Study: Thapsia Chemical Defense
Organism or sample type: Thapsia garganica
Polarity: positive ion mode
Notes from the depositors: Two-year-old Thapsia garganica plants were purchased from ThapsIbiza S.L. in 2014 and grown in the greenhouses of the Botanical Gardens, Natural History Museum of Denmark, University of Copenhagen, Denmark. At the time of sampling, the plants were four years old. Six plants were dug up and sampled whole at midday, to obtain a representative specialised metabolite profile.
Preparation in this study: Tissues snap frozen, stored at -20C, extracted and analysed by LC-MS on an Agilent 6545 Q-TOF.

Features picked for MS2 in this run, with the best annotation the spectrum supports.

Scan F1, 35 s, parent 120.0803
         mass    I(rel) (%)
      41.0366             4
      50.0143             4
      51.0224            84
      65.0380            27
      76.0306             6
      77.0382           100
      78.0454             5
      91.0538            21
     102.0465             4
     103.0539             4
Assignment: Ion formula C8H10N+; adduct and structure open. Class: Benzene and substituted derivatives.
Annotated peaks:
- 91.0538: C7H7+ loss of CH3N
- 77.0382: C6H5+ loss of C2H5N
- 65.0380: C5H5+ loss of C3H5N
- 51.0224: C4H3+ loss of C4H7N

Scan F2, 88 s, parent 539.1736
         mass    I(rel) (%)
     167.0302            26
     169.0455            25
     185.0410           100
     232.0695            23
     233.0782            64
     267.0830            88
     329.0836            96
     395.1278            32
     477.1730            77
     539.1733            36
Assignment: Likely formula C23H32O13 ([M+Na]+, ion C23H32NaO13+). Class: Saccharolipids.
Chance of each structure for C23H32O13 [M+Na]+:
- COc1cc(C=CCO)cc(OC)c1OC1OC(COC(=O)CC(C)(O)CC(=O)O)C(O)C(O)C1O (0.44)
- COC(=O)CCc1ccc(OC)cc1OC1OC(COC(=O)CC(C)(O)CC(=O)O)C(O)C(O)C1O (0.05)
- not listed (0.51)
Annotated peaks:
- 539.1733: C23H32NaO13+ (precursor)
- 477.1730: C22H30NaO10+ loss of CH2O3
- 395.1278: C17H24NaO9+
- 267.0830: C11H16NaO6+
- 233.0782: C11H14NaO4+
- 232.0695: C11H13NaO4+•
- 185.0410: C6H10NaO5+
- 169.0455: C6H10NaO4+
- 167.0302: C6H8NaO4+

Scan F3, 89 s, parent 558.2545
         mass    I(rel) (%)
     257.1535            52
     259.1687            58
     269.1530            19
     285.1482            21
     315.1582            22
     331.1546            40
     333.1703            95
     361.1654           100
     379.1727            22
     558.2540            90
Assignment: Ion formula C26H40NO12+; adduct and structure open.
Annotated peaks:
- 558.2540: C26H40NO12+ (precursor)
- 379.1727: C20H27O7+
- 333.1703: C19H25O5+
- 331.1546: C19H23O5+
- 315.1582: C19H23O4+
- 285.1482: C18H21O3+
- 269.1530: C18H21O2+
- 259.1687: C17H23O2+
- 257.1535: C17H21O2+

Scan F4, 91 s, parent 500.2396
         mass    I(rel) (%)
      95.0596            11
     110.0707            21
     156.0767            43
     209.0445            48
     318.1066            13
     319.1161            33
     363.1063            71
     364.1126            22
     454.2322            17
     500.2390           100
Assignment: Likely formula C26H33N3O7 ([M+H]+, ion C26H34N3O7+).
Annotated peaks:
- 500.2390: C26H34N3O7+ (precursor)
- 454.2322: C25H32N3O5+ loss of CH2O2
- 363.1063: C16H17N3O7+•
- 319.1161: C17H19O6+
- 318.1066: C15H16N3O5+
- 209.0445: C10H9O5+
- 156.0767: C6H10N3O2+
- 110.0707: C5H8N3+
- 95.0596: C5H7N2+

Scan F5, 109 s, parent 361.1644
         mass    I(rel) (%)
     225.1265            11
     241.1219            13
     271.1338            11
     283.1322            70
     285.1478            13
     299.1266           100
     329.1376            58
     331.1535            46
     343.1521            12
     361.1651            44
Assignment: Likely formula C20H24O6 ([M+H]+, ion C20H25O6+).
Annotated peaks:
- 361.1651: C20H25O6+ (precursor)
- 343.1521: C20H23O5+ loss of H2O
- 331.1535: C19H23O5+ loss of CH2O
- 329.1376: C19H21O5+ loss of CH4O
- 299.1266: C18H19O4+ loss of C2H6O2
- 285.1478: C18H21O3+ loss of C2H4O3
- 283.1322: C18H19O3+ loss of C2H6O3
- 271.1338: C17H19O3+ loss of C3H6O3
- 241.1219: C16H17O2+
- 225.1265: C16H17O+

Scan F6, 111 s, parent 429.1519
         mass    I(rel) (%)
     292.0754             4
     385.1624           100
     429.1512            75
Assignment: Ion formula C21H26NaO8+; adduct and structure open. This ion alone may not settle the call.
Annotated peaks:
- 429.1512: C21H26NaO8+ (precursor)
- 385.1624: C20H26NaO6+ loss of CO2

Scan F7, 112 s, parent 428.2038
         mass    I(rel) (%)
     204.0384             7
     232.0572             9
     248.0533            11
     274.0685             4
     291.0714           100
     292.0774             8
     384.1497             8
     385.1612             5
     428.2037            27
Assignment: Likely formula C22H31NO6 ([M+Na]+, ion C22H31NNaO6+). Class: Prenol lipids. This ion alone may not settle the call.
Annotated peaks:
- 428.2037: C22H31NNaO6+ (precursor)
- 385.1612: C20H26NaO6+ loss of C2H5N
- 232.0572: C10H11NNaO4+

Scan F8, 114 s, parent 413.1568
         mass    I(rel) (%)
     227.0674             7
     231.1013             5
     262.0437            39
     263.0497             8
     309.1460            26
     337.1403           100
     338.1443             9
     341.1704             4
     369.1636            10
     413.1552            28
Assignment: Likely formula C21H26O7 ([M+Na]+, ion C21H26NaO7+).
Annotated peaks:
- 413.1552: C21H26NaO7+ (precursor)
- 369.1636: C20H26NaO5+ loss of CO2
- 341.1704: C19H26NaO4+ loss of C2O3
- 262.0437: C11H11NaO6+•
- 231.1013: C14H15O3+
- 227.0674: C12H12NaO3+

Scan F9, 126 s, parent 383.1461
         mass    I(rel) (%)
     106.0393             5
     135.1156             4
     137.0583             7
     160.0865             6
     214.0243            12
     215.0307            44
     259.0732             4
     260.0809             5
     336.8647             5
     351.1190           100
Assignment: Likely formula C20H24O6 ([M+Na]+, ion C20H24NaO6+).
Annotated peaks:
- 351.1190: C19H20NaO5+ loss of CH4O
- 259.0732: C18H11O2+
- 215.0307: C10H8NaO4+
- 137.0583: C8H9O2+
- 135.1156: C10H15+

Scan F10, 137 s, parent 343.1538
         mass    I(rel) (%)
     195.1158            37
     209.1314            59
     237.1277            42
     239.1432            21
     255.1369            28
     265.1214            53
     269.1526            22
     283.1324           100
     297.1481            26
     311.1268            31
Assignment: Ion formula C20H23O5+; adduct and structure open. Possibly formed in the source.
Annotated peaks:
- 311.1268: C19H19O4+ loss of CH4O
- 297.1481: C19H21O3+ loss of CH2O2
- 283.1324: C18H19O3+ loss of C2H4O2
- 269.1526: C18H21O2+ loss of C2H2O3
- 265.1214: C18H17O2+ loss of C2H6O3
- 255.1369: C17H19O2+ loss of C3H4O3
- 239.1432: C17H19O+
- 237.1277: C17H17O+
- 209.1314: C16H17+
- 195.1158: C15H15+

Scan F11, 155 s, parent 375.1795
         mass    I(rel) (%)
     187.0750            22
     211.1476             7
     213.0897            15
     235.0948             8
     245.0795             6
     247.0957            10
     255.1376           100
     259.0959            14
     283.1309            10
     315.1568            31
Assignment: Likely formula C21H26O6 ([M+H]+, ion C21H27O6+).
Annotated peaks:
- 315.1568: C19H23O4+ loss of C2H4O2
- 283.1309: C18H19O3+ loss of C3H8O3
- 259.0959: C15H15O4+
- 255.1376: C17H19O2+
- 247.0957: C14H15O4+
- 245.0795: C14H13O4+
- 235.0948: C13H15O4+
- 213.0897: C14H13O2+
- 211.1476: C16H19+
- 187.0750: C12H11O2+

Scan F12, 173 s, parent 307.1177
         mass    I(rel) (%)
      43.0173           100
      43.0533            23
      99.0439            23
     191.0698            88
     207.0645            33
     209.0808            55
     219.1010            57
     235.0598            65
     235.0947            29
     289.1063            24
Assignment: Ion formula C16H19O6+; adduct and structure open.
Annotated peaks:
- 289.1063: C16H17O5+ loss of H2O
- 235.0947: C13H15O4+ loss of C3H4O2
- 235.0598: C12H11O5+ loss of C4H8O
- 219.1010: C13H15O3+ loss of C3H4O3
- 209.0808: C11H13O4+ loss of C5H6O2
- 207.0645: C11H11O4+
- 191.0698: C11H11O3+
- 99.0439: C5H7O2+
- 43.0533: C3H7+
- 43.0173: C2H3O+

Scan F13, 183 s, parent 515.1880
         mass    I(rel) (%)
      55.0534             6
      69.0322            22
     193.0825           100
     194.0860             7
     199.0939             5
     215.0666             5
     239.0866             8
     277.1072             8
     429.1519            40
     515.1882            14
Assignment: Likely formula C25H32O10 ([M+Na]+, ion C25H32NaO10+).
Annotated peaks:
- 515.1882: C25H32NaO10+ (precursor)
- 277.1072: C15H17O5+
- 239.0866: C10H16NaO5+
- 215.0666: C11H12NaO3+
- 199.0939: C8H16NaO4+
- 193.0825: C9H14NaO3+
- 69.0322: C4H5O+
- 55.0534: C4H7+

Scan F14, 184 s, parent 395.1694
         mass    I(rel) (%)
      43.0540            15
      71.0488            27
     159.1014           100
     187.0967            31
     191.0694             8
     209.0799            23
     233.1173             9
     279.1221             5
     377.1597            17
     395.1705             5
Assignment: Likely formula C20H26O8 ([M+H]+, ion C20H27O8+).
Annotated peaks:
- 395.1705: C20H27O8+ (precursor)
- 377.1597: C20H25O7+ loss of H2O
- 279.1221: C15H19O5+
- 233.1173: C14H17O3+
- 209.0799: C11H13O4+
- 191.0694: C11H11O3+
- 187.0967: C9H15O4+
- 159.1014: C8H15O3+
- 71.0488: C4H7O+
- 43.0540: C3H7+

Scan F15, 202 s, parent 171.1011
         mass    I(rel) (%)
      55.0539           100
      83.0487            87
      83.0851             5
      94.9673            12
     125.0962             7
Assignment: Ion formula C9H15O3+; adduct and structure open. Possibly formed in the source.
Annotated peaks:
- 125.0962: C8H13O+ loss of CH2O2
- 83.0851: C6H11+ loss of C3H4O3
- 83.0487: C5H7O+ loss of C4H8O2
- 55.0539: C4H7+

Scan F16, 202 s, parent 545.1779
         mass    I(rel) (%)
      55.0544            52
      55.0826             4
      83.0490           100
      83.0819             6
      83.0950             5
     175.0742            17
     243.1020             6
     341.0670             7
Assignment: Likely formula C26H34O10 ([M+K]+, ion C26H34KO10+). This ion alone may not settle the call.
Annotated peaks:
- 243.1020: C15H15O3+
- 175.0742: C11H11O2+
- 83.0490: C5H7O+
- 55.0544: C4H7+

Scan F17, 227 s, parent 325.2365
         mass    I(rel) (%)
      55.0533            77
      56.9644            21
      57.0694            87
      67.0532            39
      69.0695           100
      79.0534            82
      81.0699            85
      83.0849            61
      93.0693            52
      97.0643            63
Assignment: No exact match. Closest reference: 10-Gingerol, CCCCCCCCCC(O)CC(=O)CCc1ccc(O)c(OC)c1 ([M+H]+ 351.2530), shifted by -26.0157 (-C2H2). Formula C19H32O4, [M+H]+. The formula is firmer than the structure.
Annotated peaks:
- 97.0643: C6H9O+
- 93.0693: C7H9+
- 83.0849: C6H11+
- 81.0699: C6H9+
- 79.0534: C6H7+
- 69.0695: C5H9+
- 67.0532: C5H7+
- 57.0694: C4H9+
- 55.0533: C4H7+

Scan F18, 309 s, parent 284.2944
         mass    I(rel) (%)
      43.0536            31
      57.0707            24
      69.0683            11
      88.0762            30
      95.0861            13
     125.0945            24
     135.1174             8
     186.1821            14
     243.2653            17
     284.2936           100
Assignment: Ion formula C18H38NO+; adduct and structure open.
Annotated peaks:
- 284.2936: C18H38NO+ (precursor)
- 135.1174: C10H15+
- 95.0861: C7H11+
- 88.0762: C4H10NO+
- 57.0707: C4H9+
- 43.0536: C3H7+
